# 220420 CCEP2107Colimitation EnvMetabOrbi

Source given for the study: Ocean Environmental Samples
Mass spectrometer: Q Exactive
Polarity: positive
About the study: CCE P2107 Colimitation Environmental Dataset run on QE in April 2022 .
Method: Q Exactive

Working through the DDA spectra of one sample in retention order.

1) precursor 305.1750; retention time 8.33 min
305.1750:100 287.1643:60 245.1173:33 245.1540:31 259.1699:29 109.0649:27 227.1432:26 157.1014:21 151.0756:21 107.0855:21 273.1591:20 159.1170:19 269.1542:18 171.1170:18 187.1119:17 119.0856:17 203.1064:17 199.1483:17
Ion formula C18H25O4+; adduct and structure open.
Peak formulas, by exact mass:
107.0855: C8H11+
109.0649: C7H9O+
119.0856: C9H11+
151.0756: C9H11O2+
157.1014: C12H13+
159.1170: C12H15+
171.1170: C13H15+
187.1119: C13H15O+
199.1483: C15H19+
203.1064: C13H15O2+
227.1432: C16H19O+
245.1173: C15H17O3+
245.1540: C16H21O2+
259.1699: C17H23O2+
269.1542: C18H21O2+
287.1643: C18H23O3+
305.1750: precursor

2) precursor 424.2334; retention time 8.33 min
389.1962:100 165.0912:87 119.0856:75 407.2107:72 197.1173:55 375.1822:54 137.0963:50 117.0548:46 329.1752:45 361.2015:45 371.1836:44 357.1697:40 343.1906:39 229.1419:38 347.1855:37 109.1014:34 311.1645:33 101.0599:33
Ion C22H34NO7+, likely [M+NH4]+ of C22H30O7; structure open. Class: Prenol lipids.
Peak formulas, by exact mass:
101.0599: C5H9O2+
109.1014: C8H13+
117.0548: C5H9O3+
119.0856: C9H11+
137.0963: C9H13O+
165.0912: C10H13O2+
197.1173: C11H17O3+
311.1645: C20H23O3+
329.1752: C20H25O4+
343.1906: C21H27O4+
347.1855: C20H27O5+
357.1697: C21H25O5+
361.2015: C21H29O5+
389.1962: C22H29O6+

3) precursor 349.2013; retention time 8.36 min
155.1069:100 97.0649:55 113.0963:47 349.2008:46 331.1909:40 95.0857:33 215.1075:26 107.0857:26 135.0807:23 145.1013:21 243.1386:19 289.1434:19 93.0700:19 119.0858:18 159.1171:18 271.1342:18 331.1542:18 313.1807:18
Ion C20H29O5+, likely [M+H]+ of C20H28O5; structure open.
Peak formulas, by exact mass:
93.0700: C7H9+
95.0857: C7H11+
97.0649: C6H9O+
107.0857: C8H11+
113.0963: C7H13O+
119.0858: C9H11+
135.0807: C9H11O+
145.1013: C11H13+
155.1069: C9H15O2+
159.1171: C12H15+
215.1075: C14H15O2+
243.1386: C16H19O2+
289.1434: C17H21O4+
313.1807: C20H25O3+
331.1909: C20H27O4+
349.2008: precursor

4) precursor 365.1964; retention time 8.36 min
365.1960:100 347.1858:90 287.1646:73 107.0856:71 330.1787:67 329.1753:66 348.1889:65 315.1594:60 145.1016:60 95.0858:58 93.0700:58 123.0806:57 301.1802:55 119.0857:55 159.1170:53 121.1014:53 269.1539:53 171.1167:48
Ion formula C20H29O6+; adduct and structure open.
Peak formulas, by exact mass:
93.0700: C7H9+
95.0858: C7H11+
107.0856: C8H11+
119.0857: C9H11+
121.1014: C9H13+
123.0806: C8H11O+
145.1016: C11H13+
159.1170: C12H15+
171.1167: C13H15+
269.1539: C18H21O2+
287.1646: C18H23O3+
301.1802: C19H25O3+
315.1594: C19H23O4+
329.1753: C20H25O4+
347.1858: C20H27O5+
365.1960: precursor

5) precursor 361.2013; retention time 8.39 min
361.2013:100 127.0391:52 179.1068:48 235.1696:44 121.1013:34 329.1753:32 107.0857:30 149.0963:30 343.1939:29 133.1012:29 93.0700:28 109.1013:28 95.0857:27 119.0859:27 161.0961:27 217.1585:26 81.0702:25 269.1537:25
Ion formula C21H29O5+; adduct and structure open.
Peak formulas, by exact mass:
81.0702: C6H9+
93.0700: C7H9+
95.0857: C7H11+
107.0857: C8H11+
109.1013: C8H13+
119.0859: C9H11+
121.1013: C9H13+
127.0391: C6H7O3+
133.1012: C10H13+
149.0963: C10H13O+
161.0961: C11H13O+
179.1068: C11H15O2+
217.1585: C15H21O+
235.1696: C15H23O2+
269.1537: C18H21O2+
329.1753: C20H25O4+
361.2013: precursor

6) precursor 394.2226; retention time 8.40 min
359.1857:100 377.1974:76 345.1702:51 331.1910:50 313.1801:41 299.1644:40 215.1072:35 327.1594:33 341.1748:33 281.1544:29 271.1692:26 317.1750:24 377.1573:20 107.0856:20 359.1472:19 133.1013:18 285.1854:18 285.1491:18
Ion C21H32NO6+, likely [M+NH4]+ of C21H28O6; structure open.
Peak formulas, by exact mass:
107.0856: C8H11+
133.1013: C10H13+
215.1072: C14H15O2+
271.1692: C18H23O2+
281.1544: C19H21O2+
285.1491: C18H21O3+
285.1854: C19H25O2+
299.1644: C19H23O3+
313.1801: C20H25O3+
317.1750: C19H25O4+
327.1594: C20H23O4+
331.1910: C20H27O4+
341.1748: C21H25O4+
345.1702: C20H25O5+
359.1857: C21H27O5+

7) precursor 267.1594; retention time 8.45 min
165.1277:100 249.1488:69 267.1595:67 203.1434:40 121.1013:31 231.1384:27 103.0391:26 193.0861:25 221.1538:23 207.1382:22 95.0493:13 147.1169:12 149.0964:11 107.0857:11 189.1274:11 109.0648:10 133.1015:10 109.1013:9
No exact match. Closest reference: parthenolide, C=C1C(=O)OC2C1CCC(C)=CCCC1(C)OC21 ([M+H]+ 249.1485), shifted by +18.0106 (+H2O). 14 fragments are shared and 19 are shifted. Ion formula C15H23O4+. The formula is firmer than the structure.
Peak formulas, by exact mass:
107.0857: C8H11+
109.0648: C7H9O+
109.1013: C8H13+
121.1013: C9H13+
133.1015: C10H13+
147.1169: C11H15+
149.0964: C10H13O+
165.1277: C11H17O+
189.1274: C13H17O+
193.0861: C11H13O3+
203.1434: C14H19O+
207.1382: C13H19O2+
221.1538: C14H21O2+
231.1384: C15H19O2+
249.1488: C15H21O3+
267.1595: precursor

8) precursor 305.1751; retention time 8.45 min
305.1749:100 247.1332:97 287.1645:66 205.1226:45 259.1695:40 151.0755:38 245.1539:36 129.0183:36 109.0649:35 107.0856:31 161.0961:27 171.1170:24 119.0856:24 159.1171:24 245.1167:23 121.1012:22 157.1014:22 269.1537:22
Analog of parthenolide (C=C1C(=O)OC2C1CCC(C)=CCCC1(C)OC21); mass difference +56.0262, +C3H4O. (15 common, 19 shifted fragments) Ion C18H25O4+, neutral C18H24O4. Treat the relationship as a lead only.
Peak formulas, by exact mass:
107.0856: C8H11+
109.0649: C7H9O+
119.0856: C9H11+
121.1012: C9H13+
151.0755: C9H11O2+
157.1014: C12H13+
159.1171: C12H15+
161.0961: C11H13O+
171.1170: C13H15+
245.1167: C15H17O3+
245.1539: C16H21O2+
247.1332: C15H19O3+
259.1695: C17H23O2+
269.1537: C18H21O2+
287.1645: C18H23O3+
305.1749: precursor
